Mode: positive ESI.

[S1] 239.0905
#1 (67.0532,8)
#2 (78.0481,8)
#3 (85.9454,7)
#4 (91.0548,6) C7H7+
#5 (92.0614,11) C7H8+•
#6 (97.1021,8)
#7 (105.0417,7)
#8 (105.0699,13) C8H9+
#9 (107.0475,7)
#10 (110.1041,7)
#11 (123.0809,7) C8H11O+
#12 (125.0596,7) C7H9O2+
#13 (128.0626,6)
#14 (133.0653,15) C9H9O+
#15 (135.0454,9)
#16 (135.1175,8)
#17 (137.0578,8)
#18 (141.0930,9)
#19 (147.0436,15) C9H7O2+
#20 (150.0277,7)
#21 (161.0594,7) C10H9O2+
#22 (162.0282,11)
#23 (179.9952,8)
#24 (188.0473,8)
#25 (193.0857,28) C11H13O3+
#26 (206.0590,13)
#27 (221.0809,100) C12H13O4+
#28 (222.0847,7)
ID: The ion is C12H15O5+. Confidence 1.00. Retention time: 23.5 min.

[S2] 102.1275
#1 (46.0651,11) C2H8N+
#2 (58.0668,8)
#3 (61.0274,4)
#4 (72.0804,7) C4H10N+
#5 (74.0971,27) C4H12N+
#6 (75.0928,5)
#7 (88.0222,7)
#8 (97.0169,4)
#9 (97.0311,7)
#10 (100.0331,8)
#11 (102.1278,100) precursor
ID: C6H16N+; most likely C6H15N as [M+H]+. No structure assigned. Likely class: Organonitrogen compounds. Confidence 0.99. Retention time: 22.3 min.
Structure candidates for C6H15N [M+H]+, most likely first: Triethylamine, CCN(CC)CC 46% | hexylamine, CCCCCCN 17% | 1,3-Dimethylbutylamine, CC(C)CC(C)N 6% | other 31%

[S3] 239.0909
#1 (67.0542,8) C5H7+
#2 (98.0952,9)
#3 (103.0548,21) C8H7+
#4 (104.0613,13) C8H8+•
#5 (118.0414,9)
#6 (119.0881,9)
#7 (121.1009,8) C9H13+
#8 (123.0801,9) C8H11O+
#9 (132.0561,8)
#10 (133.0652,10) C9H9O+
#11 (135.0481,13)
#12 (136.9511,8)
#13 (137.0602,8) C8H9O2+
#14 (140.9517,12)
#15 (148.0467,10)
#16 (155.9728,9)
#17 (162.0661,8)
#18 (163.0390,23) C9H7O3+
#19 (164.0829,9)
#20 (177.0556,16) C10H9O3+
#21 (181.1214,9)
#22 (193.0853,29) C11H13O3+
#23 (196.0714,12)
#24 (206.0581,19) C11H10O4+•
#25 (207.0638,16)
#26 (221.0804,100) C12H13O4+
#27 (222.0837,24)
#28 (239.0926,25) precursor
ID: The ion is C12H15O5+. Confidence 0.99. Retention time: 22.3 min.

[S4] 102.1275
#1 (58.0644,29) C3H8N+
#2 (74.0969,12) C4H12N+
#3 (88.0219,4)
#4 (88.1044,5)
#5 (99.0639,4)
#6 (102.1283,100) precursor
ID: C6H16N+; most likely C6H15N as [M+H]+. No structure assigned. Likely class: Organonitrogen compounds. Confidence 0.98. Retention time: 22.6 min.
Structure candidates for C6H15N [M+H]+, most likely first: hexylamine, CCCCCCN 32% | Triethylamine, CCN(CC)CC 30% | 1,3-Dimethylbutylamine, CC(C)CC(C)N 8% | other 30%

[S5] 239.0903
#1 (83.0495,5) C5H7O+
#2 (91.0538,7) C7H7+
#3 (92.0265,5)
#4 (104.0524,6)
#5 (105.0693,6) C8H9+
#6 (107.0502,7)
#7 (109.1025,8)
#8 (118.0406,9)
#9 (121.0266,10)
#10 (121.9650,6)
#11 (122.0583,7)
#12 (133.0650,19) C9H9O+
#13 (135.0432,6) C8H7O2+
#14 (147.0433,6) C9H7O2+
#15 (153.0543,5) C8H9O3+
#16 (157.0632,11)
#17 (160.0519,8)
#18 (162.0713,6)
#19 (163.0385,18) C9H7O3+
#20 (179.0730,6)
#21 (189.0536,10)
#22 (193.0876,17)
#23 (201.1826,6)
#24 (206.0561,15)
#25 (220.0668,10)
#26 (221.0807,100) C12H13O4+
#27 (222.0861,16)
#28 (239.0927,15) precursor
ID: The ion is C12H15O5+. Confidence 1.00. Retention time: 22.2 min.

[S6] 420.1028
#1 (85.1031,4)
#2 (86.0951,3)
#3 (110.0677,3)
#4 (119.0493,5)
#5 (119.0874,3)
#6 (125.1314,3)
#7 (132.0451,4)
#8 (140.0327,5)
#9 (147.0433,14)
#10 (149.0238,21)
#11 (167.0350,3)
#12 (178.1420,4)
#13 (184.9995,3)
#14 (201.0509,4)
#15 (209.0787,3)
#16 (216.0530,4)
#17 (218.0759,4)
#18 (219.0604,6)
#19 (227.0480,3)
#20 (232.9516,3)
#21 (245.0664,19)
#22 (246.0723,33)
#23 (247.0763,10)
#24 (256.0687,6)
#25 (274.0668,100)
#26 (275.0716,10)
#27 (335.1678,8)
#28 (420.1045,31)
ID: Unassigned. Retention time: 23.3 min.

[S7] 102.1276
#1 (46.0644,5) C2H8N+
#2 (53.9992,5)
#3 (58.0651,24) C3H8N+
#4 (72.0804,4) C4H10N+
#5 (74.0965,6) C4H12N+
#6 (102.1279,100) precursor
ID: C6H16N+; most likely C6H15N as [M+H]+. No structure assigned. Likely class: Organonitrogen compounds. Confidence 0.98. Retention time: 23.6 min.
Structure candidates for C6H15N [M+H]+, most likely first: hexylamine, CCCCCCN 32% | Triethylamine, CCN(CC)CC 15% | other 53%

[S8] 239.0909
#1 (93.0704,9) C7H9+
#2 (102.0457,9)
#3 (103.0531,13)
#4 (107.0876,9)
#5 (117.0704,9) C9H9+
#6 (118.0464,10)
#7 (129.0704,8) C10H9+
#8 (131.0492,16) C9H7O+
#9 (133.0648,13) C9H9O+
#10 (135.0440,8) C8H7O2+
#11 (141.0691,11) C11H9+
#12 (148.0178,9)
#13 (161.0582,9)
#14 (162.0658,9)
#15 (163.0405,11)
#16 (167.9991,8)
#17 (181.0496,8) C9H9O4+
#18 (189.0555,17) C11H9O3+
#19 (191.0335,10) C10H7O4+
#20 (192.9106,10)
#21 (193.0853,26) C11H13O3+
#22 (196.0760,11)
#23 (198.9585,11)
#24 (205.1221,10)
#25 (211.0954,9)
#26 (220.0693,22)
#27 (221.0808,100) C12H13O4+
#28 (222.0953,11)
ID: The ion is C12H15O5+. Confidence 1.00. Retention time: 23.6 min.
Structure candidates for C12H14O5 [M+H]+, most likely first: 3,4,5-Trimethoxycinnamic acid, COc1cc(C=CC(=O)O)cc(OC)c1OC 9% | 5,6-dimethoxymellein, COc1cc(O)c2c(c1OC)CC(C)OC2=O 3% | other 88%

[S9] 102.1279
#1 (46.0647,10) C2H8N+
#2 (56.0493,4)
#3 (56.9670,4)
#4 (58.0650,23) C3H8N+
#5 (61.0276,2)
#6 (72.0801,3) C4H10N+
#7 (74.0957,14) C4H12N+
#8 (102.1277,100) precursor
ID: C6H16N+; most likely C6H15N as [M+H]+. No structure assigned. Likely class: Organonitrogen compounds. Confidence 0.95. Retention time: 22.9 min.
Structure candidates for C6H15N [M+H]+, most likely first: Triethylamine, CCN(CC)CC 46% | other 54%

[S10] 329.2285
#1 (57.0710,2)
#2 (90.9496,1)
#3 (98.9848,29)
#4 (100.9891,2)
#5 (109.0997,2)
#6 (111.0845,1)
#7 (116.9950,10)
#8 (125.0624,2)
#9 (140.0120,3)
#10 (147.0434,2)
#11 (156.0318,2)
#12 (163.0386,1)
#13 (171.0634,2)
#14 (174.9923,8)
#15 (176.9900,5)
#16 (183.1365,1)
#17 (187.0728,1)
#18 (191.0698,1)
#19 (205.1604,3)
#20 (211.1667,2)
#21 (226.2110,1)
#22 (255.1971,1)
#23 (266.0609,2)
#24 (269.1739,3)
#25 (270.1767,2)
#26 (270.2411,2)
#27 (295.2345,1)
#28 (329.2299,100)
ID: Not annotated. Retention time: 23.4 min.

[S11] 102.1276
#1 (46.0648,12) C2H8N+
#2 (58.0653,29) C3H8N+
#3 (72.0802,5) C4H10N+
#4 (74.0969,11) C4H12N+
#5 (88.0230,17)
#6 (97.0247,5)
#7 (102.1277,100) precursor
ID: C6H16N+; most likely C6H15N as [M+H]+. No structure assigned. Likely class: Organonitrogen compounds. Confidence 0.91. Retention time: 22.5 min.
Structure candidates for C6H15N [M+H]+, most likely first: Triethylamine, CCN(CC)CC 37% | other 63%

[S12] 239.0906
#1 (73.0292,11) C3H5O2+
#2 (79.0545,9) C6H7+
#3 (92.0254,14) C6H4O+•
#4 (102.1292,30)
#5 (105.0339,10) C7H5O+
#6 (118.0418,14) C8H6O+•
#7 (123.0793,9)
#8 (129.0330,9) C9H5O+
#9 (132.0581,12)
#10 (133.0654,20) C9H9O+
#11 (135.0452,19)
#12 (143.0346,9) C6H7O4+
#13 (144.1087,10)
#14 (144.9856,11)
#15 (149.0596,14) C9H9O2+
#16 (165.0683,13)
#17 (176.0451,9)
#18 (181.0776,9)
#19 (192.0757,11)
#20 (193.0863,39) C11H13O3+
#21 (206.0573,33) C11H10O4+•
#22 (210.0765,14)
#23 (212.0983,11)
#24 (220.0689,11)
#25 (221.0810,100) C12H13O4+
#26 (222.0854,12)
#27 (223.0803,10)
#28 (239.0927,22) precursor
ID: The ion is C12H15O5+. Confidence 1.00. Retention time: 22.9 min.

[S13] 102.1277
#1 (46.0657,8) C2H8N+
#2 (53.9971,5)
#3 (58.0657,12) C3H8N+
#4 (61.0280,19)
#5 (72.0809,11) C4H10N+
#6 (74.0968,20) C4H12N+
#7 (86.0225,5)
#8 (98.9826,3)
#9 (102.1281,100) precursor
ID: C6H16N+; most likely C6H15N as [M+H]+. No structure assigned. Likely class: Organonitrogen compounds. Confidence 0.95. Retention time: 22.7 min.
Structure candidates for C6H15N [M+H]+, most likely first: Triethylamine, CCN(CC)CC 38% | other 62%

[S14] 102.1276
#1 (46.0655,16) C2H8N+
#2 (58.0647,13) C3H8N+
#3 (61.0284,15)
#4 (72.0826,4)
#5 (74.0963,15) C4H12N+
#6 (88.0234,6)
#7 (95.0462,5)
#8 (102.1277,100) precursor
ID: C6H16N+; most likely C6H15N as [M+H]+. No structure assigned. Likely class: Organonitrogen compounds. Confidence 0.98. Retention time: 22.2 min.
Structure candidates for C6H15N [M+H]+, most likely first: Triethylamine, CCN(CC)CC 39% | other 61%

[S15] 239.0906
#1 (102.0462,6)
#2 (102.1272,8)
#3 (106.0403,6)
#4 (107.0520,6)
#5 (109.0994,7)
#6 (115.0546,11) C9H7+
#7 (118.0401,8)
#8 (121.1027,7)
#9 (123.0777,8)
#10 (133.0645,10) C9H9O+
#11 (133.1008,12) C10H13+
#12 (134.9975,6)
#13 (135.0446,6) C8H7O2+
#14 (135.0798,10) C9H11O+
#15 (137.0593,10) C8H9O2+
#16 (145.9824,6)
#17 (148.0544,6)
#18 (149.0225,6) C8H5O3+
#19 (151.1465,6)
#20 (156.8884,7)
#21 (160.0529,18)
#22 (178.0634,9)
#23 (189.0551,14) C11H9O3+
#24 (193.0858,29) C11H13O3+
#25 (206.0577,19) C11H10O4+•
#26 (221.0809,100) C12H13O4+
#27 (222.0846,20)
#28 (239.0903,13) precursor
ID: The ion is C12H15O5+. Confidence 1.00. Retention time: 22.6 min.

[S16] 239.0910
#1 (71.0853,10) C5H11+
#2 (79.0237,9)
#3 (88.9689,8)
#4 (93.0690,10) C7H9+
#5 (95.0499,11) C6H7O+
#6 (103.0550,28) C8H7+
#7 (106.9722,9)
#8 (107.0474,10)
#9 (107.0860,9) C8H11+
#10 (109.0657,13) C7H9O+
#11 (118.0426,20)
#12 (119.0453,10)
#13 (133.0642,11) C9H9O+
#14 (135.0428,10)
#15 (135.1184,17)
#16 (144.9823,12)
#17 (152.0615,12)
#18 (161.0588,17) C10H9O2+
#19 (177.0513,9)
#20 (179.9396,12)
#21 (193.0841,17)
#22 (196.0745,10)
#23 (206.0550,18)
#24 (207.0672,9)
#25 (209.0616,15)
#26 (221.0811,100) C12H13O4+
#27 (222.0838,40)
#28 (239.0908,21) precursor
ID: The ion is C12H15O5+. Confidence 0.96. Retention time: 23.3 min.

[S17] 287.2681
#1 (53.0381,3)
#2 (74.0630,3)
#3 (113.0585,3)
#4 (115.0545,15)
#5 (116.0564,3)
#6 (117.0685,3)
#7 (121.0648,4)
#8 (125.0606,3)
#9 (126.0908,3)
#10 (128.0623,3)
#11 (135.0455,11)
#12 (136.0470,3)
#13 (144.0522,3)
#14 (159.0795,3)
#15 (166.0753,3)
#16 (182.0486,3)
#17 (197.1161,3)
#18 (201.0542,12)
#19 (202.0592,3)
#20 (205.1628,3)
#21 (226.2172,100) C14H28NO+
#22 (227.2204,14)
#23 (228.2274,3)
#24 (229.1060,3)
#25 (270.2435,24) C16H32NO2+
#26 (271.2469,3)
#27 (275.0180,3)
#28 (287.2714,11) precursor
ID: The ion is C16H35N2O2+. Confidence 0.97. Retention time: 22.4 min.

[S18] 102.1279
#1 (46.0648,15) C2H8N+
#2 (58.0653,23) C3H8N+
#3 (61.0285,16)
#4 (72.0820,9)
#5 (73.0531,4)
#6 (74.0968,14) C4H12N+
#7 (102.1280,100) precursor
ID: C6H16N+; most likely C6H15N as [M+H]+. No structure assigned. Likely class: Organonitrogen compounds. Confidence 0.92. Retention time: 22.8 min.
Structure candidates for C6H15N [M+H]+, most likely first: Triethylamine, CCN(CC)CC 40% | hexylamine, CCCCCCN 5% | other 55%

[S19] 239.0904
#1 (67.0582,11)
#2 (91.0548,23) C7H7+
#3 (95.0827,10)
#4 (104.0626,31) C8H8+•
#5 (105.0693,17) C8H9+
#6 (107.0833,10)
#7 (115.0856,12)
#8 (116.9853,13)
#9 (118.0427,12)
#10 (128.0669,10)
#11 (133.0641,17) C9H9O+
#12 (135.0434,14) C8H7O2+
#13 (135.1177,10)
#14 (148.0488,14)
#15 (152.1140,10)
#16 (153.0528,13)
#17 (179.0701,13) C10H11O3+
#18 (189.0550,21) C11H9O3+
#19 (191.1783,11)
#20 (193.0869,32) C11H13O3+
#21 (194.0875,18)
#22 (206.0577,19) C11H10O4+•
#23 (211.0982,10)
#24 (220.0689,20)
#25 (221.0811,100) C12H13O4+
#26 (221.1171,10)
#27 (222.0829,22)
#28 (239.0940,19) precursor
ID: The ion is C12H15O5+. Confidence 0.99. Retention time: 22.5 min.

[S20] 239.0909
#1 (93.0705,8) C7H9+
#2 (95.0124,8) C5H3O2+
#3 (102.9475,10)
#4 (105.0414,10)
#5 (105.0707,7) C8H9+
#6 (106.0731,8)
#7 (111.0387,6)
#8 (111.0800,7) C7H11O+
#9 (115.0740,7)
#10 (118.0418,14) C8H6O+•
#11 (119.9531,7)
#12 (121.0649,14) C8H9O+
#13 (124.9799,8)
#14 (131.0495,14) C9H7O+
#15 (133.0647,6) C9H9O+
#16 (135.0433,12) C8H7O2+
#17 (142.9888,7)
#18 (153.0542,8) C8H9O3+
#19 (161.0596,12) C10H9O2+
#20 (163.0411,10)
#21 (165.0553,7) C9H9O3+
#22 (169.0669,8)
#23 (178.0616,11) C10H10O3+•
#24 (193.0864,32) C11H13O3+
#25 (196.0746,7)
#26 (206.0573,14) C11H10O4+•
#27 (221.0807,100) C12H13O4+
#28 (222.0849,22)
ID: The ion is C12H15O5+. Confidence 1.00. Retention time: 22.2 min.

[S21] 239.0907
#1 (79.0545,10) C6H7+
#2 (83.0606,8)
#3 (90.0462,9)
#4 (103.0552,16) C8H7+
#5 (104.0634,14)
#6 (105.0325,15)
#7 (117.0540,12) C5H9O3+
#8 (121.1013,8) C9H13+
#9 (128.0604,15)
#10 (131.0459,11)
#11 (133.0664,15)
#12 (133.9612,10)
#13 (144.9839,10)
#14 (149.0607,13) C9H9O2+
#15 (153.0549,8) C8H9O3+
#16 (153.0876,10)
#17 (158.0146,10)
#18 (161.0620,13)
#19 (164.0430,8)
#20 (189.0549,19) C11H9O3+
#21 (193.0857,28) C11H13O3+
#22 (205.1563,9)
#23 (206.0576,21) C11H10O4+•
#24 (207.0633,8)
#25 (210.0938,9)
#26 (221.0810,100) C12H13O4+
#27 (222.0826,19)
#28 (239.0935,18) precursor
ID: The ion is C12H15O5+. Confidence 0.99. Retention time: 22.3 min.

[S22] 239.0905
#1 (61.0101,10)
#2 (89.0387,9) C7H5+
#3 (91.0530,26)
#4 (94.0737,10)
#5 (112.9681,9)
#6 (114.0455,11) C9H6+•
#7 (115.0560,10)
#8 (118.0416,14) C8H6O+•
#9 (119.0497,9) C8H7O+
#10 (121.9684,10)
#11 (133.0657,26) C9H9O+
#12 (135.0436,9) C8H7O2+
#13 (144.9837,22)
#14 (147.0466,11)
#15 (161.0621,12)
#16 (163.0405,21)
#17 (174.9012,12)
#18 (177.0545,16) C10H9O3+
#19 (179.0331,11) C9H7O4+
#20 (193.0853,56) C11H13O3+
#21 (194.1229,12)
#22 (206.0578,13) C11H10O4+•
#23 (206.0748,9)
#24 (219.0675,13)
#25 (220.0713,22)
#26 (221.0810,100) C12H13O4+
#27 (222.0839,25)
#28 (234.9764,11)
ID: The ion is C12H15O5+. Confidence 1.00. Retention time: 22.2 min.

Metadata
Source: Stereospermum acuminatissimum
Study design: Dereplication of iridoid-type compounds in an extract of Stereospermum acuminatissimum using GNPS molecular networking.
Study: extraction of irridoids from stereospermum genus.
